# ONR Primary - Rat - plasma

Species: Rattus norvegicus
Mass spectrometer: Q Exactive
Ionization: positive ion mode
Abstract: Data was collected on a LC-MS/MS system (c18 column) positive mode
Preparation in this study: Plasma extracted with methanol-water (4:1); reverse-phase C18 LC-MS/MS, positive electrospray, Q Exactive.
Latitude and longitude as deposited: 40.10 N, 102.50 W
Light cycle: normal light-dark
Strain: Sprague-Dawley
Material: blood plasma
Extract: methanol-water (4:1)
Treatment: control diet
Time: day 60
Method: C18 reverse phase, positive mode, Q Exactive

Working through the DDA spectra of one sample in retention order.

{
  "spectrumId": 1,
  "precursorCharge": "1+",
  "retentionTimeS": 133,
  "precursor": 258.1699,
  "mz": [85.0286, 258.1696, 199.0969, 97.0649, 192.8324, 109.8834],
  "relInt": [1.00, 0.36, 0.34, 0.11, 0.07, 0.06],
  "assignment": ["C4H5O2+", "precursor", "C10H15O4+ (C3H9N lost)", "C6H9O+", "", ""]
}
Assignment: The ion is C13H24NO4+.

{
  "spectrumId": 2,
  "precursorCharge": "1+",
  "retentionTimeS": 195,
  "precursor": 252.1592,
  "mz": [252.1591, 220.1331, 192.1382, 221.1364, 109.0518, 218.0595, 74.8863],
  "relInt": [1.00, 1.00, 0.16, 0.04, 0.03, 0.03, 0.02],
  "assignment": ["precursor", "C13H18NO2+ (CH4O lost)", "C12H18NO+ (C2H4O2 lost)", "", "", "", ""]
}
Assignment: Ion C14H22NO3+, likely [M+H]+ of C14H21NO3; structure open.
Structure candidates for C14H21NO3 [M+H]+, most likely first: COC(=O)CCCCCCCc1ccc(O)cn1 (in silico): 0.10; something else: 0.90

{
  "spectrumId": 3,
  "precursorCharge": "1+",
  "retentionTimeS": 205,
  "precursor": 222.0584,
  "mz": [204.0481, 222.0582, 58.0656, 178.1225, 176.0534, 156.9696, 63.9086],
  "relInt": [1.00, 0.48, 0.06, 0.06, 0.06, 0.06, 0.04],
  "assignment": ["C11H10NOS+ (H2O lost)", "precursor", "C3H8N+", "", "C10H10NS+ (CH2O2 lost)", "", ""]
}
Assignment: Ion C11H12NO2S+, likely [M+H]+ of C11H11NO2S; structure open.
Structure candidates for C11H11NO2S [M+H]+, most likely first: 4-(1,3-benzothiazol-2-yl)butanoic acid, O=C(O)CCCc1nc2ccccc2s1: 0.20; something else: 0.80

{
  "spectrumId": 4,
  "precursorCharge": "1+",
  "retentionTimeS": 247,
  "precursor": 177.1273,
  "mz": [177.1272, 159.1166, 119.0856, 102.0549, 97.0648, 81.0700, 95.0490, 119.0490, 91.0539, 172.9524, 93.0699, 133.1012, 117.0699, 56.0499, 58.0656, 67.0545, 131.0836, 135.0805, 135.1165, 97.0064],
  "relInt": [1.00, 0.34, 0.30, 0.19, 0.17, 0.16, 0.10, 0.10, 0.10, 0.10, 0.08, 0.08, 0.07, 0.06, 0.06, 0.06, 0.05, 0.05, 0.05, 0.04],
  "assignment": ["precursor", "C12H15+ (H2O lost)", "C9H11+ (C3H6O lost)", "", "C6H9O+ (C6H8 lost)", "C6H9+ (C6H8O lost)", "C6H7O+ (C6H10 lost)", "C8H7O+ (C4H10 lost)", "C7H7+ (C5H10O lost)", "", "C7H9+ (C5H8O lost)", "C10H13+ (C2H4O lost)", "C9H9+ (C3H8O lost)", "", "", "C5H7+", "", "C9H11O+ (C3H6 lost)", "C10H15+ (C2H2O lost)", ""]
}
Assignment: The ion is C12H17O+.

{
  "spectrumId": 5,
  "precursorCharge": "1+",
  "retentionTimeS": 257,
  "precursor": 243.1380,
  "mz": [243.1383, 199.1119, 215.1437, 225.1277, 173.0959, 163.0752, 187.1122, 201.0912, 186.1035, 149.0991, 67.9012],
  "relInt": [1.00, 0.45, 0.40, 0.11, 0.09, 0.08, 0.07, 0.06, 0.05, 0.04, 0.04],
  "assignment": ["precursor", "C14H15O+ (C2H4O lost)", "C15H19O+ (CO lost)", "C16H17O+ (H2O lost)", "C12H13O+ (C4H6O lost)", "C10H11O2+ (C6H8 lost)", "C13H15O+ (C3H4O lost)", "C13H13O2+ (C3H6 lost)", "C13H14O+•", "", ""]
}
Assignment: The ion is C16H19O2+.
